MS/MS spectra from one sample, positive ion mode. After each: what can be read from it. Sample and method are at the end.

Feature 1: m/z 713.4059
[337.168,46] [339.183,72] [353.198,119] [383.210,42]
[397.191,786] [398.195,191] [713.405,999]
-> Level 4: C38H49FN10O3 | [M+H]+. Retention 6.2 min.
Peaks:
  337.168 C16H22FN4O3+
  383.210 C19H24FN8+
  713.405 precursor

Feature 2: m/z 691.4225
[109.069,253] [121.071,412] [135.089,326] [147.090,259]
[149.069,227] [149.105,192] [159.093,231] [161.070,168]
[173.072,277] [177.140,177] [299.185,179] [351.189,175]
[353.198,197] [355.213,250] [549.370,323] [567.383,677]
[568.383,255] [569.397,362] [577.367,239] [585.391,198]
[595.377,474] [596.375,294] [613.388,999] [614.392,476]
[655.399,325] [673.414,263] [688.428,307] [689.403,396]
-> Best formula C36H51FN10O3 as [M+H]+; not identified further. Retention 6.2 min.
Peaks:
  159.093 C7H12FN2O+
  173.072 C7H10FN2O2+
  177.140 C8H18FN2O+
  299.185 C10H20FN10+
  351.189 C14H23N8O3+
  567.383 C32H48FN6O2+ (C4H4N4O lost)
  577.367 C33H46FN6O2+ (C3H6N4O lost)
  595.377 C33H48FN6O3+ (C3H4N4 lost)
  596.375 C35H45FN8+•
  655.399 C36H48FN10O+ (2 H2O lost)

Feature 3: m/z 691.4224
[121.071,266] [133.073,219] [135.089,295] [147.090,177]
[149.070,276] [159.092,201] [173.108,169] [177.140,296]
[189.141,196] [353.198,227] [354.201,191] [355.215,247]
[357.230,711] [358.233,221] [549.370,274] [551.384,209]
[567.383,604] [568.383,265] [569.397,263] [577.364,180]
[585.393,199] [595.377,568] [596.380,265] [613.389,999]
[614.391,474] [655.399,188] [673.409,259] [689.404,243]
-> Ion C36H52FN10O3+; neutral C36H51FN10O3, RDBE 16; structure open. Retention 6.3 min.
Peaks:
  177.140 C8H18FN2O+
  354.201 C16H22N10+•
  355.215 C17H28FN4O3+
  595.377 C33H48FN6O3+ (C3H4N4 lost)
  613.389 C34H46FN10+ (C2H6O3 lost)
  655.399 C36H48FN10O+ (2 H2O lost)
  673.409 C36H50FN10O2+ (H2O lost)

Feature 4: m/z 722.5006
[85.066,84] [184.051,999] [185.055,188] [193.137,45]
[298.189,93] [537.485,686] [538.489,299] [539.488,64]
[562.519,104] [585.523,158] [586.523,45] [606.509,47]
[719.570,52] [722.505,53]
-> Level 3: PS 31:0 | C37H72NO10P | [M+H]+. Only the total of carbons and double bonds is known. Retention 8.6 min.
Peaks:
  85.066 C5H9O+
  184.051 C12H8O2+•
  562.519 C36H68NO3+ (CH5O7P lost)

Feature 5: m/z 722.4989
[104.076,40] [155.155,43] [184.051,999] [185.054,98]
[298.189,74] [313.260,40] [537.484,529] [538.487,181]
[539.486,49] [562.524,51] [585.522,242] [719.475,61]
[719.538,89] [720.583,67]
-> phosphatidylserine; PS 31:0; C37H72NO10P; [M+H]+. Retention 8.6 min.

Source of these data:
Organism or sample type: Sarcophyton glaucum
MS platform: maXis
Preparation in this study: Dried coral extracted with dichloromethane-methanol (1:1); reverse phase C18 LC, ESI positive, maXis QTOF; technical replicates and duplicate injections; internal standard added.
Extract: dichloromethane-methanol (1:1)
Method: C18 reverse phase, ESI positive, maXis
Setting: Peleliu
Strain: S. glaucum clade F
Latitude and longitude as deposited: 6.98 N, 134.22 E
Material: soft coral crude extract
Project: Sarcophyton coral samples from Palau
Repository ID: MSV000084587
